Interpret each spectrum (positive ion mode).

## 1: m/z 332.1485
[m/z=105.0340 intensity=24 ion=C7H5O+ benzoyl, m/z=149.0602 intensity=100 ion=C9H9O2+ (piece *CCOC(=O)c1ccccc1), m/z=150.0634 intensity=12]
Assignment: C18H18O5, seen as [M+NH4]+; assigned to Diethylene glycol dibenzoate, O=C(OCCOCCOC(=O)c1ccccc1)c1ccccc1. tR 0.1 min.
Ranked candidates for C18H18O5 [M+NH4]+: Diethylene glycol dibenzoate, O=C(OCCOCCOC(=O)c1ccccc1)c1ccccc1: 0.97; something else: 0.03

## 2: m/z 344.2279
[m/z=89.0610 intensity=13 ion=C4H9O2+ (piece *CCOCCO), m/z=105.0342 intensity=100 ion=C7H5O+, m/z=106.0357 intensity=5, m/z=133.0881 intensity=12, m/z=149.0564 intensity=6, m/z=163.0750 intensity=95 ion=C10H11O2+ (loss of C4H23NO6), m/z=164.0764 intensity=12]
Assignment: C14H30O8, seen as [M+NH4]+; assigned to heptaethylene glycol, OCCOCCOCCOCCOCCOCCOCCO. tR 2.6 min.
Ranked candidates for C14H30O8 [M+NH4]+: heptaethylene glycol, OCCOCCOCCOCCOCCOCCOCCO: 0.94; something else: 0.06

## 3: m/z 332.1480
[m/z=105.0336 intensity=25 ion=C7H5O+ benzoyl, m/z=149.0593 intensity=100 ion=C9H9O2+ (piece *CCOC(=O)c1ccccc1), m/z=150.0623 intensity=11]
Assignment: C18H18O5, seen as [M+NH4]+; assigned to Diethylene glycol dibenzoate, O=C(OCCOCCOC(=O)c1ccccc1)c1ccccc1. Likely class: Benzene and substituted derivatives. tR 3.0 min.
Ranked candidates for C18H18O5 [M+NH4]+: Diethylene glycol dibenzoate, O=C(OCCOCCOC(=O)c1ccccc1)c1ccccc1: 0.97; something else: 0.03

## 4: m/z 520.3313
[m/z=89.0597 intensity=65 ion=C4H9O2+ (piece *CCOCCO), m/z=133.0853 intensity=100 ion=C6H13O3+ (piece *CCOCCOCCO), m/z=177.1127 intensity=30 ion=C8H17O4+ (piece *CCOCCOCCOCCO), m/z=181.0487 intensity=15 ion=C9H9O4+, m/z=221.1329 intensity=10 ion=C17H17+, m/z=267.1566 intensity=14 ion=C15H23O4+, m/z=281.1326 intensity=20, m/z=291.1179 intensity=19, m/z=295.1483 intensity=13, m/z=337.1065 intensity=68, m/z=338.1055 intensity=11, m/z=365.1336 intensity=10, m/z=418.1178 intensity=11, m/z=503.3053 intensity=25 ion=C22H47O12+ (loss of NH3), m/z=517.2203 intensity=11, m/z=520.3254 intensity=10]
Assignment: C22H46O12, seen as [M+NH4]+; assigned to undecaethylene glycol, OCCOCCOCCOCCOCCOCCOCCOCCOCCOCCOCCO. Likely class: Organooxygen compounds. tR 3.2 min.
Ranked candidates for C22H46O12 [M+NH4]+: undecaethylene glycol, OCCOCCOCCOCCOCCOCCOCCOCCOCCOCCOCCO: 0.93; something else: 0.07

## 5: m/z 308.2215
[m/z=105.0345 intensity=5 ion=C7H5O+, m/z=122.0594 intensity=5 ion=C7H8NO+ (loss of C11H22O2), m/z=136.0753 intensity=5 ion=C8H10NO+ (loss of C10H20O2), m/z=179.1304 intensity=10, m/z=192.1426 intensity=3, m/z=262.2163 intensity=12 ion=C17H28NO+ (loss of CH2O2), m/z=290.2105 intensity=68 ion=C18H28NO2+ (loss of H2O), m/z=291.2150 intensity=12, m/z=292.2176 intensity=3, m/z=308.2210 intensity=100 ion=precursor]
Assignment: Ion C18H30NO3+, likely [M+H]+ of C18H29NO3; structure open. Likely class: Pyridines and derivatives. tR 4.2 min.

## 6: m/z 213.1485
[m/z=77.0394 intensity=10 ion=C6H5+ (loss of C6H16O3), m/z=81.0723 intensity=12, m/z=91.0548 intensity=6 ion=C7H7+ (loss of C5H14O3), m/z=93.0705 intensity=7 ion=C7H9+ (loss of C5H12O3), m/z=95.0508 intensity=12 ion=C6H7O+ (loss of C6H14O2), m/z=95.0876 intensity=5 ion=C7H11+ (loss of C5H10O3), m/z=105.0346 intensity=100 ion=C7H5O+ (loss of C5H16O2), m/z=105.0684 intensity=9 ion=C8H9+ (loss of C4H12O3), m/z=106.0378 intensity=17, m/z=107.0859 intensity=7 ion=C8H11+ (loss of C4H10O3), m/z=131.0834 intensity=4, m/z=149.0605 intensity=48, m/z=150.0611 intensity=4]
Assignment: Composition C12H21O3+; not identified further. tR 4.7 min.

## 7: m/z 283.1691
[m/z=105.0361 intensity=6, m/z=107.0496 intensity=100 ion=C7H7O+ (loss of C12H16O), m/z=108.0519 intensity=5, m/z=133.0644 intensity=11 ion=C9H9O+ (loss of C10H14O), m/z=147.0799 intensity=13 ion=C10H11O+ (loss of C9H12O), m/z=189.1283 intensity=7 ion=C13H17O+ (loss of C6H6O), m/z=197.0100 intensity=5, m/z=215.0234 intensity=10]
Assignment: Composition C19H23O2+; not identified further. tR 4.9 min.
Ranked candidates for C19H24O3 [M+H-H2O]+: Centrolobol, Oc1ccc(CCCCC(O)CCc2ccc(O)cc2)cc1: 0.10; something else: 0.90

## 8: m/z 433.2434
[m/z=83.0875 intensity=5 ion=C6H11+, m/z=97.1029 intensity=15 ion=C7H13+, m/z=107.0862 intensity=9 ion=C8H11+, m/z=125.0960 intensity=50 ion=C8H13O+, m/z=135.0802 intensity=7 ion=C9H11O+, m/z=153.0899 intensity=7 ion=C9H13O2+, m/z=171.1014 intensity=19 ion=C9H15O3+, m/z=189.1123 intensity=33 ion=C9H17O4+, m/z=190.1147 intensity=5, m/z=227.1273 intensity=100 ion=C12H19O4+, m/z=228.1309 intensity=11, m/z=235.1297 intensity=7, m/z=245.1382 intensity=50 ion=C12H21O5+ (loss of C9H16O4), m/z=246.1423 intensity=6, m/z=397.2222 intensity=13 ion=C21H33O7+ (loss of 2 H2O), m/z=415.2318 intensity=19 ion=C21H35O8+ (loss of H2O), m/z=416.2332 intensity=4]
Assignment: Ion formula probably C21H37O9+. tR 4.9 min.

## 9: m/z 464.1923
[m/z=105.0338 intensity=18 ion=C7H5O+, m/z=149.0223 intensity=39 ion=C8H5O3+, m/z=149.0603 intensity=100 ion=C9H9O2+, m/z=150.0613 intensity=11, m/z=193.0865 intensity=13 ion=C11H13O3+, m/z=227.1276 intensity=8 ion=C12H19O4+, m/z=233.0732 intensity=9, m/z=337.0169 intensity=15, m/z=393.0844 intensity=14, m/z=461.2231 intensity=12, m/z=461.2724 intensity=7]
Assignment: Ion C23H30NO9+, likely [M+NH4]+ of C23H26O9; structure open. Likely class: Benzene and substituted derivatives. tR 5.2 min.
Ranked candidates for C23H26O9 [M+NH4]+: O=C(OCCOCCOC(=O)c1ccccc1C(=O)OCCOCCO)c1ccccc1 (in silico): 0.08; O=C(OCCOCCOCCOCCOC(=O)c1ccccc1C(=O)O)c1ccccc1 (in silico): 0.08; something else: 0.84

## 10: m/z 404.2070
[m/z=69.0355 intensity=12 ion=C4H5O+, m/z=85.0284 intensity=5 ion=C4H5O2+, m/z=93.0708 intensity=15 ion=C7H9+, m/z=99.0440 intensity=4 ion=C5H7O2+, m/z=105.0444 intensity=6, m/z=105.0707 intensity=100 ion=C8H9+, m/z=106.0735 intensity=4, m/z=111.0445 intensity=12 ion=C6H7O2+, m/z=121.0649 intensity=65 ion=C8H9O+, m/z=122.0692 intensity=8, m/z=129.0540 intensity=11 ion=C6H9O3+, m/z=131.0511 intensity=6 ion=C9H7O+, m/z=147.0657 intensity=8 ion=C6H11O4+, m/z=149.0612 intensity=5 ion=C9H9O2+]
Assignment: Ion C22H30NO6+, likely [M+NH4]+ of C22H26O6; structure open. tR 5.3 min.
Ranked candidates for C22H26O6 [M+NH4]+: Cc1ccc(C2OC3COC(c4ccc(C)cc4)OC3C(C(O)CO)O2)cc1: 0.47; Cc1ccc(C2OCC(C(O)C(O)C3COC(c4ccc(C)cc4)O3)O2)cc1: 0.09; Cc1ccccc1C1OC2COC(c3ccccc3C)OC2C(C(O)CO)O1: 0.04; Cc1ccc(C2OCC(C3OC(c4ccc(C)cc4)OC3C(O)CO)O2)cc1: 0.03; something else: 0.37

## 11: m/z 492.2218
[m/z=105.0337 intensity=42 ion=C7H5O+, m/z=129.0531 intensity=27 ion=C6H9O3+, m/z=149.0249 intensity=27 ion=C8H5O3+, m/z=149.0604 intensity=100 ion=C9H9O2+, m/z=150.0648 intensity=28, m/z=163.0752 intensity=63 ion=C10H11O2+, m/z=194.0916 intensity=15, m/z=197.0081 intensity=14 ion=C8H5O6+, m/z=215.0239 intensity=28, m/z=233.0766 intensity=48, m/z=277.0701 intensity=53 ion=C14H13O6+, m/z=285.0676 intensity=14, m/z=375.1426 intensity=14 ion=C20H23O7+ (loss of C5H11NO2), m/z=381.0913 intensity=70]
Assignment: Composition C25H34NO9+; not identified further. Likely class: Benzene and substituted derivatives. This ion alone may not settle the call. tR 5.7 min.

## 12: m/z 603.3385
[m/z=125.0961 intensity=38 ion=C8H13O+, m/z=126.0993 intensity=6, m/z=153.0897 intensity=12 ion=C9H13O2+, m/z=171.1003 intensity=43 ion=C9H15O3+, m/z=189.1134 intensity=41 ion=C9H17O4+, m/z=190.1137 intensity=7, m/z=227.1275 intensity=100 ion=C12H19O4+, m/z=228.1333 intensity=13, m/z=245.1384 intensity=14 ion=C12H21O5+, m/z=261.1104 intensity=16 ion=C15H17O4+, m/z=365.1378 intensity=62, m/z=366.1375 intensity=15, m/z=379.2083 intensity=16 ion=C21H31O6+, m/z=397.2216 intensity=86 ion=C21H33O7+, m/z=398.2259 intensity=13, m/z=415.2347 intensity=92 ion=C21H35O8+ (loss of C9H16O4), m/z=416.2394 intensity=24, m/z=549.3088 intensity=12 ion=C30H45O9+ (loss of 3 H2O), m/z=567.3181 intensity=18 ion=C30H47O10+ (loss of 2 H2O), m/z=568.3255 intensity=7, m/z=585.3304 intensity=18 ion=C30H49O11+ (loss of H2O), m/z=586.3303 intensity=7]
Assignment: Ion formula probably C30H51O12+. tR 5.8 min.

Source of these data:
Organism: Homo sapiens
Mass spectrometer: maXis
Preparation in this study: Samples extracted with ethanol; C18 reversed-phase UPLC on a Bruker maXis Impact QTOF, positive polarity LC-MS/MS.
Method: C18 RP-UPLC maXis Impact positive mode
Clinical group: healthy late preterm infant
Material: skin swab
